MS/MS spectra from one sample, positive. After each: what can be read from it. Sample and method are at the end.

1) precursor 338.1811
ms2 = {58.066: (67, "C3H8N+"), 70.066: (10, "C4H8N+"), 74.061: (68, "C3H8NO+"), 84.045: (9, "C4H6NO+"), 85.029: (13, "C4H5O2+"), 86.061: (14, "C4H8NO+"), 87.045: (17, "C4H7O2+"), 88.076: (25, "C4H10NO+"), 98.061: (36, "C5H8NO+"), 99.044: (8, "C5H7O2+"), 100.076: (13, "C5H10NO+"), 101.060: (8, "C5H9O2+"), 102.055: (25, "C4H8NO2+"), 112.076: (17, "C6H10NO+"), 116.071: (23, "C5H10NO2+"), 118.087: (36, "C5H12NO2+"), 130.086: (44, "C6H12NO2+"), 142.086: (16, "C7H12NO2+"), 144.102: (49, "C7H14NO2+"), 146.081: (10, "C6H12NO3+"), 160.097: (100, "C7H14NO3+"), 174.112: (10, "C8H16NO3+"), 186.112: (10, "C9H16NO3+"), 204.123: (20, "C9H18NO4+"), 288.144: (21, "C13H22NO6+"), 306.155: (78, "C13H24NO7+"), 320.171: (17, "C14H26NO7+"), 338.181: (65, "C14H28NO8+ precursor")}
Result: C14H28NO8+; most likely C14H27NO8 as [M+H]+. No structure assigned. Likely class: Organooxygen compounds. Retention 0.8 min.

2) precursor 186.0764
ms2 = {60.045: (8, "C2H6NO+"), 69.034: 3, 70.066: 2, 80.050: 4, 81.034: (5, "C5H5O+"), 82.066: 3, 84.045: (8, "C4H6NO+"), 96.045: (21, "C5H6NO+"), 97.029: (8, "C5H5O2+"), 98.060: (20, "C5H8NO+"), 99.044: 3, 108.045: 3, 109.029: (7, "C6H5O2+"), 114.055: 2, 126.055: (37, "C6H8NO2+"), 127.039: (5, "C6H7O3+"), 136.076: 2, 138.055: (100, "C7H8NO2+"), 144.066: (56, "C6H10NO3+"), 144.958: 4, 154.086: 3, 162.969: 3, 168.066: (13, "C8H10NO3+"), 186.076: (17, "C8H12NO4+ precursor")}
Result: Ion formula C8H12NO4+; adduct and structure open. May be an in-source fragment. Retention 0.8 min.

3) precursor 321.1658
ms2 = {83.061: (10, "C4H7N2+"), 84.045: (12, "C4H6NO+"), 125.071: (51, "C6H9N2O+"), 126.055: (10, "C6H8NO2+"), 128.071: (10, "C6H10NO2+"), 133.076: (11, "C8H9N2+"), 134.060: (16, "C8H8NO+"), 135.045: (39, "C8H7O2+"), 138.055: (16, "C7H8NO2+"), 152.071: (21, "C8H10NO2+"), 161.071: (30, "C9H9N2O+"), 162.055: (16, "C9H8NO2+"), 167.082: (16, "C8H11N2O2+"), 168.065: (10, "C8H10NO3+"), 176.071: (28, "C10H10NO2+"), 177.066: 26, 179.082: 14, 193.097: (100, "C10H13N2O2+"), 194.081: (49, "C10H12NO3+"), 195.064: 13, 203.082: (26, "C11H11N2O2+"), 209.092: (11, "C10H13N2O3+"), 211.108: (9, "C10H15N2O3+"), 235.108: (93, "C12H15N2O3+"), 253.118: (53, "C12H17N2O4+"), 271.130: (10, "C12H19N2O5+"), 289.140: (12, "C12H21N2O6+"), 321.166: (12, "C13H25N2O7+ precursor")}
Result: C13H25N2O7+; most likely C13H24N2O7 as [M+H]+. No structure assigned. Retention 0.8 min.

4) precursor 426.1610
ms2 = {60.045: (31, "C2H6NO+"), 73.029: 4, 74.097: (12, "C4H12N+"), 84.045: (22, "C4H6NO+"), 85.029: (14, "C4H5O2+"), 96.045: (15, "C5H6NO+"), 97.029: (5, "C5H5O2+"), 98.061: (16, "C5H8NO+"), 99.009: (4, "C4H3O3+"), 99.044: 4, 102.056: 4, 103.040: (8, "C4H7O3+"), 113.023: (10, "C5H5O3+"), 126.055: (100, "C6H8NO2+"), 127.039: (8, "C6H7O3+"), 138.055: (72, "C7H8NO2+"), 144.066: (63, "C6H10NO3+"), 155.034: (4, "C7H7O4+"), 168.065: (25, "C8H10NO3+"), 173.045: (10, "C7H9O5+"), 186.076: (76, "C8H12NO4+"), 204.087: (65, "C8H14NO5+"), 365.308: 4, 375.431: 4, 388.918: 4}
Result: C16H28NO12+; most likely C16H27NO12 as [M+H]+. No structure assigned. Retention 0.9 min.
Structure candidates for C16H27NO12 [M+H]+, most likely first: COC1OC(CO)C(O)C(OC2OC(C(=O)O)C(OC)C(O)C2O)C1NC(C)=O (11%) | none of these (89%)

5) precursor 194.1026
ms2 = {56.050: (32, "C3H6N+"), 58.030: (15, "C2H4NO+"), 58.066: (30, "C3H8N+"), 60.045: (64, "C2H6NO+"), 70.066: (14, "C4H8N+"), 72.045: (36, "C3H6NO+"), 74.061: (28, "C3H8NO+"), 81.034: (13, "C5H5O+"), 84.045: (24, "C4H6NO+"), 88.040: (43, "C3H6NO2+"), 88.076: (26, "C4H10NO+"), 98.024: (15, "C4H4NO2+"), 98.061: (76, "C5H8NO+"), 102.056: (21, "C4H8NO2+"), 108.045: (12, "C6H6NO+"), 113.060: (16, "C6H9O2+"), 116.071: (91, "C5H10NO2+"), 118.050: (66, "C4H8NO3+"), 126.055: (84, "C6H8NO2+"), 134.081: (31, "C5H12NO3+"), 135.044: 55, 140.071: (14, "C7H10NO2+"), 141.055: (23, "C7H9O3+"), 144.066: (19, "C6H10NO3+"), 158.081: (14, "C7H12NO3+"), 162.076: (42, "C6H12NO4+"), 176.092: (42, "C7H14NO4+"), 194.102: (100, "C7H16NO5+ precursor")}
Result: C7H16NO5+; most likely C7H15NO5 as [M+H]+. No structure assigned. Retention 0.6 min.

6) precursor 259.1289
ms2 = {86.061: 1, 137.071: 1, 149.071: 1, 151.087: (2, "C8H11N2O+"), 153.066: 1, 163.087: (2, "C9H11N2O+"), 166.074: 1, 170.081: (2, "C8H12NO3+"), 181.097: 1, 183.076: 1, 184.084: (28, "C8H12N2O3+•"), 185.092: (6, "C8H13N2O3+"), 196.084: 1, 199.108: (2, "C9H15N2O3+"), 208.085: 2, 211.107: (2, "C10H15N2O3+"), 212.079: (5, "C9H12N2O4+•"), 213.087: (13, "C9H13N2O4+"), 214.095: 1, 223.108: (7, "C11H15N2O3+"), 226.095: 1, 241.118: (2, "C11H17N2O4+"), 244.105: (34, "C10H16N2O5+•"), 259.129: (100, "C11H19N2O5+ precursor")}
Result: C11H19N2O5+; most likely C11H18N2O5 as [M+H]+. No structure assigned. Retention 0.7 min.
Structure candidates for C11H18N2O5 [M+H]+, most likely first: aplysiapalythine C, CN=C1CC(O)(CO)CC(NCC(=O)O)=C1OC (29%) | COC1=C(NC=C(O)CO)CC(O)(CO)CC1=N (in silico) (6%) | none of these (65%)

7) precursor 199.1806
ms2 = {55.055: 3, 59.050: 4, 60.045: 3, 61.011: 2, 63.025: 7, 69.071: (10, "C5H9+"), 70.066: 3, 71.050: 2, 72.045: (10, "C3H6NO+"), 72.081: (39, "C4H10N+"), 74.097: (100, "C4H12N+"), 79.055: 2, 83.086: (7, "C6H11+"), 84.081: (55, "C5H10N+"), 85.029: 2, 95.086: 2, 100.076: (34, "C5H10NO+"), 103.056: 3, 111.044: 2, 114.092: (37, "C6H12NO+"), 117.103: 2, 128.107: (18, "C7H14NO+"), 131.119: (11, "C6H15N2O+"), 143.118: (31, "C7H15N2O+"), 182.154: (9, "C11H20NO+"), 194.943: 3, 199.181: (58, "C11H23N2O+ precursor")}
Result: C11H23N2O+; most likely C11H22N2O as [M+H]+. No structure assigned. Retention 0.6 min.

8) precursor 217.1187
ms2 = {60.045: (31, "C2H6NO+"), 69.034: (4, "C4H5O+"), 70.066: (36, "C4H8N+"), 74.061: (7, "C3H8NO+"), 82.066: (9, "C5H8N+"), 83.050: (7, "C5H7O+"), 84.045: (7, "C4H6NO+"), 84.081: (9, "C5H10N+"), 86.061: (11, "C4H8NO+"), 98.060: (6, "C5H8NO+"), 100.076: (5, "C5H10NO+"), 111.044: (10, "C6H7O2+"), 114.091: (4, "C6H12NO+"), 116.071: (6, "C5H10NO2+"), 126.091: (5, "C7H12NO+"), 128.071: (8, "C6H10NO2+"), 130.086: (100, "C6H12NO2+"), 142.087: (6, "C7H12NO2+"), 143.118: (8, "C7H15N2O+"), 144.065: (5, "C6H10NO3+"), 146.081: (13, "C6H12NO3+"), 168.102: 7, 181.097: (4, "C9H13N2O2+"), 188.071: 5, 199.053: 4, 199.108: 4, 200.128: 6, 217.118: (10, "C9H17N2O4+ precursor")}
Result: C9H17N2O4+; most likely C9H16N2O4 as [M+H]+. No structure assigned. Likely class: Carboxylic acids and derivatives. Retention 0.8 min.
Structure candidates for C9H16N2O4 [M+H]+, most likely first: 2,5-Bis(acetylamino)pentanoic acid, CC(=O)NCCCC(NC(C)=O)C(=O)O (16%) | prolylthreonine, CC(O)C(NC(=O)C1CCCN1)C(=O)O (5%) | NC(CO)C(=O)N1CCCCC1C(=O)O (3%) | H-thr-pro-oh, CC(O)C(N)C(=O)N1CCCC1C(=O)O (3%) | none of these (73%)

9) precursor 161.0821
ms2 = {54.035: (12, "C3H4N+"), 66.034: (7, "C4H4N+"), 67.030: (9, "C3H3N2+"), 68.050: (44, "C4H6N+"), 69.045: (11, "C3H5N2+"), 78.034: (5, "C5H4N+"), 79.030: (19, "C4H3N2+"), 80.038: 3, 80.050: (4, "C5H6N+"), 81.045: 3, 92.050: (11, "C6H6N+"), 93.045: (82, "C5H5N2+"), 94.041: (5, "C4H4N3+"), 94.053: 4, 95.061: (23, "C5H7N2+"), 96.045: 28, 105.045: (4, "C6H5N2+"), 107.061: (6, "C6H7N2+"), 108.056: (8, "C5H6N3+"), 111.056: 10, 119.061: (20, "C7H7N2+"), 120.056: (95, "C6H6N3+"), 121.064: (28, "C6H7N3+•"), 133.065: 10, 134.071: (21, "C7H8N3+"), 136.051: 6, 137.058: 3, 161.082: (100, "C8H9N4+ precursor")}
Result: Ion formula C8H9N4+; adduct and structure open. Retention 0.1 min.

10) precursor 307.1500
ms2 = {59.061: (13, "C2H7N2+"), 60.045: (8, "C2H6NO+"), 74.061: (19, "C3H8NO+"), 82.066: (8, "C5H8N+"), 84.045: (11, "C4H6NO+"), 86.061: (9, "C4H8NO+"), 124.076: (10, "C7H10NO+"), 126.055: (19, "C6H8NO2+"), 128.071: (12, "C6H10NO2+"), 134.060: (21, "C8H8NO+"), 135.044: (19, "C8H7O2+"), 138.055: (9, "C7H8NO2+"), 152.071: (22, "C8H10NO2+"), 167.082: (9, "C8H11N2O2+"), 176.070: 8, 177.066: (9, "C9H9N2O2+"), 180.065: (9, "C9H10NO3+"), 187.108: (9, "C8H15N2O3+"), 193.097: (22, "C10H13N2O2+"), 194.081: (17, "C10H12NO3+"), 203.081: (9, "C11H11N2O2+"), 212.091: (11, "C10H14NO4+"), 235.108: (20, "C12H15N2O3+"), 253.118: (23, "C12H17N2O4+"), 271.128: 34, 275.159: 10, 289.140: (45, "C12H21N2O6+"), 307.150: (100, "C12H23N2O7+ precursor")}
Result: C12H23N2O7+; most likely C12H22N2O7 as [M+H]+. No structure assigned. Retention 0.6 min.

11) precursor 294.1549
ms2 = {74.061: (23, "C3H8NO+"), 82.066: (16, "C5H8N+"), 86.060: (11, "C4H8NO+"), 98.060: (9, "C5H8NO+"), 104.071: (12, "C4H10NO2+"), 108.045: (9, "C6H6NO+"), 110.060: (10, "C6H8NO+"), 111.044: (10, "C6H7O2+"), 111.069: 15, 112.076: (14, "C6H10NO+"), 116.071: (9, "C5H10NO2+"), 124.076: (21, "C7H10NO+"), 128.071: (10, "C6H10NO2+"), 134.060: (90, "C8H8NO+"), 139.039: (32, "C7H7O3+"), 140.070: (11, "C7H10NO2+"), 142.086: (9, "C7H12NO2+"), 152.071: (21, "C8H10NO2+"), 160.097: (17, "C7H14NO3+"), 166.086: (20, "C9H12NO2+"), 169.050: 29, 180.065: (11, "C9H10NO3+"), 184.097: (22, "C9H14NO3+"), 194.081: (27, "C10H12NO3+"), 212.092: (45, "C10H14NO4+"), 226.107: (14, "C11H16NO4+"), 244.118: (42, "C11H18NO5+"), 262.128: (100, "C11H20NO6+")}
Result: C12H24NO7+; most likely C12H23NO7 as [M+H]+. No structure assigned. Likely class: Organooxygen compounds. Retention 0.8 min.

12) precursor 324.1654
ms2 = {56.050: (11, "C3H6N+"), 60.045: (20, "C2H6NO+"), 70.029: (12, "C3H4NO+"), 70.066: (10, "C4H8N+"), 72.045: (27, "C3H6NO+"), 74.061: (59, "C3H8NO+"), 74.097: (17, "C4H12N+"), 82.066: (12, "C5H8N+"), 84.045: (33, "C4H6NO+"), 85.029: (14, "C4H5O2+"), 87.045: (28, "C4H7O2+"), 88.076: (20, "C4H10NO+"), 98.061: (27, "C5H8NO+"), 116.071: (39, "C5H10NO2+"), 127.040: (11, "C6H7O3+"), 128.071: (16, "C6H10NO2+"), 130.086: (100, "C6H12NO2+"), 144.066: (12, "C6H10NO3+"), 146.081: (99, "C6H12NO3+"), 148.097: (14, "C6H14NO3+"), 158.081: (10, "C7H12NO3+"), 162.076: (45, "C6H12NO4+"), 178.107: (27, "C7H16NO4+"), 190.108: (16, "C8H16NO4+"), 260.113: (11, "C11H18NO6+"), 274.129: (23, "C12H20NO6+"), 292.139: (96, "C12H22NO7+"), 324.166: (46, "C13H26NO8+ precursor")}
Result: Ion formula C13H26NO8+; adduct and structure open. Likely class: Organooxygen compounds. Retention 0.8 min.

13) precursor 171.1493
ms2 = {55.055: (13, "C4H7+"), 56.965: 6, 69.070: 3, 72.045: (90, "C3H6NO+"), 83.086: (27, "C6H11+"), 84.012: 3, 84.960: 15, 88.953: 22, 88.991: 4, 89.072: (100, "C3H9N2O+"), 97.008: 8, 100.025: 5, 102.022: 11, 106.964: 4, 110.072: 4, 111.044: 4, 111.075: 10, 112.006: 4, 118.035: 4, 120.024: 4, 120.033: 12, 130.017: 29, 138.043: 8, 148.028: 22, 148.977: 6, 149.013: 3, 166.039: 8, 171.149: (88, "C9H19N2O+ precursor")}
Result: C9H19N2O+; most likely C9H18N2O as [M+H]+. No structure assigned. Retention 0.5 min.
Structure candidates for C9H18N2O [M+H]+, most likely first: 3-Cyclohexyl-1,1-dimethylurea, CN(C)C(=O)NC1CCCCC1 (10%) | none of these (90%)

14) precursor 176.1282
ms2 = {56.050: (7, "C3H6N+"), 58.066: 4, 60.045: 3, 60.081: (7, "C3H10N+"), 70.065: 2, 74.061: (22, "C3H8NO+"), 82.066: (9, "C5H8N+"), 84.045: (60, "C4H6NO+"), 84.081: (5, "C5H10N+"), 85.029: (22, "C4H5O2+"), 86.060: 2, 88.076: (5, "C4H10NO+"), 98.060: (8, "C5H8NO+"), 99.044: 3, 100.076: 3, 102.055: (47, "C4H8NO2+"), 102.091: (5, "C5H12NO+"), 116.071: (49, "C5H10NO2+"), 117.055: (100, "C5H9O3+"), 118.087: (15, "C5H12NO2+"), 126.091: 2, 130.087: (8, "C6H12NO2+"), 131.070: (8, "C6H11O3+"), 144.066: 15, 144.102: (21, "C7H14NO2+"), 158.082: 4, 159.066: 4, 176.128: (84, "C8H18NO3+ precursor")}
Result: Ion formula C8H18NO3+; adduct and structure open. Retention 0.7 min.
Structure candidates for C8H18NO3 [M]+, most likely first: [(2R)-2-hydroxy-4-methoxy-4-oxobutyl]-trimethylazanium, COC(=O)CC(O)C[N+](C)(C)C (47%) | none of these (53%)

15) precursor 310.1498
ms2 = {57.034: (9, "C3H5O+"), 58.066: (16, "C3H8N+"), 71.050: (11, "C4H7O+"), 74.061: (52, "C3H8NO+"), 83.050: (13, "C5H7O+"), 87.045: (30, "C4H7O2+"), 88.076: (16, "C4H10NO+"), 94.065: (18, "C6H8N+"), 95.049: (19, "C6H7O+"), 98.060: (28, "C5H8NO+"), 99.044: (13, "C5H7O2+"), 112.076: (11, "C6H10NO+"), 115.039: (12, "C5H7O3+"), 116.071: (49, "C5H10NO2+"), 123.044: (10, "C7H7O2+"), 127.039: (17, "C6H7O3+"), 130.087: (100, "C6H12NO2+"), 131.070: (14, "C6H11O3+"), 139.039: (20, "C7H7O3+"), 164.070: (9, "C9H10NO2+"), 190.107: (13, "C8H16NO4+"), 242.102: (14, "C11H16NO5+"), 256.117: 12, 260.113: (18, "C11H18NO6+"), 274.127: 19, 278.124: (30, "C11H20NO7+"), 292.139: (82, "C12H22NO7+"), 310.150: (80, "C12H24NO8+ precursor")}
Result: Ion formula C12H24NO8+; adduct and structure open. Retention 0.6 min.

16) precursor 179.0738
ms2 = {57.034: (14, "C3H5O+"), 61.029: (3, "C2H5O2+"), 85.029: 20, 89.024: (9, "C3H5O3+"), 99.045: (6, "C5H7O2+"), 117.055: (100, "C5H9O3+"), 119.086: 2}
Result: C7H14O3S, [M+H]+: C(O)(CC[S+](C)C)CC(=O)[O-] or an isomer (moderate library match). Retention 0.6 min.

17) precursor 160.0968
ms2 = {56.050: 3, 58.066: 3, 59.050: (22, "C3H7O+"), 60.045: 4, 70.066: (4, "C4H8N+"), 72.045: (8, "C3H6NO+"), 74.061: (12, "C3H8NO+"), 82.066: (7, "C5H8N+"), 83.050: (5, "C5H7O+"), 84.045: (10, "C4H6NO+"), 85.029: 2, 86.061: (12, "C4H8NO+"), 86.097: (7, "C5H12N+"), 87.045: (6, "C4H7O2+"), 88.040: (7, "C3H6NO2+"), 98.061: (7, "C5H8NO+"), 100.040: 4, 100.076: (9, "C5H10NO+"), 101.060: (100, "C5H9O2+"), 102.055: (5, "C4H8NO2+"), 110.060: (4, "C6H8NO+"), 111.044: 2, 114.091: 3, 128.071: (6, "C6H10NO2+"), 132.045: 4, 142.087: (7, "C7H12NO2+"), 160.097: (9, "C7H14NO3+ precursor")}
Result: Ion formula C7H14NO3+; adduct and structure open. Retention 0.6 min.

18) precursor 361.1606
ms2 = {114.055: (2, "C5H8NO2+"), 152.071: (2, "C8H10NO2+"), 180.066: 1, 184.084: (5, "C8H12N2O3+•"), 185.092: (2, "C8H13N2O3+"), 213.087: (3, "C9H13N2O4+"), 221.092: 1, 233.092: (2, "C12H13N2O3+"), 237.087: 3, 244.106: (7, "C10H16N2O5+•"), 245.089: 1, 251.102: (2, "C12H15N2O4+"), 255.098: (3, "C11H15N2O5+"), 256.105: 2, 257.113: 1, 268.105: (7, "C12H16N2O5+•"), 269.113: (38, "C12H17N2O5+"), 286.116: 2, 287.124: (3, "C12H19N2O6+"), 293.114: (3, "C14H17N2O5+"), 296.100: (10, "C13H16N2O6+•"), 297.108: (4, "C13H17N2O6+"), 315.119: (4, "C13H19N2O7+"), 316.125: 2, 328.127: (14, "C14H20N2O7+•"), 331.150: (3, "C14H23N2O7+"), 346.137: (8, "C14H22N2O8+•"), 361.160: (100, "C15H25N2O8+ precursor")}
Result: C15H25N2O8+; most likely C15H24N2O8 as [M+H]+. No structure assigned. Likely class: Carboxylic acids and derivatives. Retention 0.8 min.

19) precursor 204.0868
ms2 = {60.045: 4, 61.029: 2, 69.034: 2, 81.034: 3, 84.045: (21, "C4H6NO+"), 96.045: (12, "C5H6NO+"), 97.029: (5, "C5H5O2+"), 98.060: (11, "C5H8NO+"), 109.029: (5, "C6H5O2+"), 126.055: (39, "C6H8NO2+"), 127.039: 3, 138.055: (100, "C7H8NO2+"), 144.066: (34, "C6H10NO3+"), 168.066: (11, "C8H10NO3+"), 186.076: (5, "C8H12NO4+"), 204.085: (3, "C8H14NO5+ precursor")}
Result: Ion formula C8H14NO5+; adduct and structure open. Likely class: Organooxygen compounds. May be an in-source fragment. Retention 0.8 min.

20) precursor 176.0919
ms2 = {56.050: (11, "C3H6N+"), 58.066: 4, 60.045: 4, 71.050: (4, "C4H7O+"), 72.053: 3, 74.061: 8, 81.070: 7, 82.066: 4, 83.050: 3, 84.045: (100, "C4H6NO+"), 85.029: (9, "C4H5O2+"), 97.029: 3, 98.061: (6, "C5H8NO+"), 99.044: (4, "C5H7O2+"), 99.081: 16, 100.076: 5, 102.055: (13, "C4H8NO2+"), 102.092: 5, 116.071: (60, "C5H10NO2+"), 117.055: (8, "C5H9O3+"), 118.086: 5, 126.091: 3, 128.951: 3, 144.066: (28, "C6H10NO3+"), 144.103: 13, 158.082: (5, "C7H12NO3+"), 159.065: (5, "C7H11O4+"), 176.092: (5, "C7H14NO4+ precursor")}
Result: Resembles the [M+H]+ spectrum of Glutamic acid gamma methyl ester (COC(=O)CCC(N)C(=O)O, m/z 162.0761); the precursor differs by +CH2. Formula C7H13NO4, [M+H]+. The formula is firmer than the structure. Retention 0.8 min.

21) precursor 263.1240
ms2 = {56.050: (11, "C3H6N+"), 58.066: (5, "C3H8N+"), 60.045: 3, 74.061: (63, "C3H8NO+"), 84.045: (10, "C4H6NO+"), 88.040: (6, "C3H6NO2+"), 102.055: (79, "C4H8NO2+"), 112.991: 4, 129.066: 3, 130.050: (5, "C5H8NO3+"), 131.002: 5, 143.002: 5, 149.012: 3, 161.012: 4, 162.076: (100, "C6H12NO4+"), 171.076: (7, "C7H11N2O3+"), 185.013: 2, 194.977: 2, 203.022: 2, 203.103: 3, 208.992: 4, 217.977: 5}
Result: C10H19N2O6+; most likely C10H18N2O6 as [M+H]+. No structure assigned. Retention 0.9 min.

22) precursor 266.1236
ms2 = {57.034: (73, "C3H5O+"), 58.066: (9, "C3H8N+"), 60.045: (12, "C2H6NO+"), 60.081: (18, "C3H10N+"), 61.047: 8, 73.029: (69, "C3H5O2+"), 74.060: (8, "C3H8NO+"), 75.044: (28, "C3H7O2+"), 80.962: 8, 85.029: (10, "C4H5O2+"), 101.060: (23, "C5H9O2+"), 103.039: (100, "C4H7O3+"), 104.108: (15, "C5H14NO+"), 120.066: (12, "C4H10NO3+"), 128.901: 8, 147.066: (10, "C6H11O4+"), 170.081: (9, "C8H12NO3+"), 175.062: 11, 216.085: 8, 223.791: 11, 230.102: (12, "C10H16NO5+"), 234.131: 9, 248.112: 12, 266.127: (17, "C10H20NO7+ precursor")}
Result: Ion formula C10H20NO7+; adduct and structure open. Retention 0.6 min.

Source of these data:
Source given for the study: environmental samples
MS platform: Q Exactive HF
Preparation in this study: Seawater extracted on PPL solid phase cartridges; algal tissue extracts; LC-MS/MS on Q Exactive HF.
Material: seawater dissolved organic matter
Extract: PPL solid phase extraction
Setting: kelp forest site 1
Water position: Benthos
Data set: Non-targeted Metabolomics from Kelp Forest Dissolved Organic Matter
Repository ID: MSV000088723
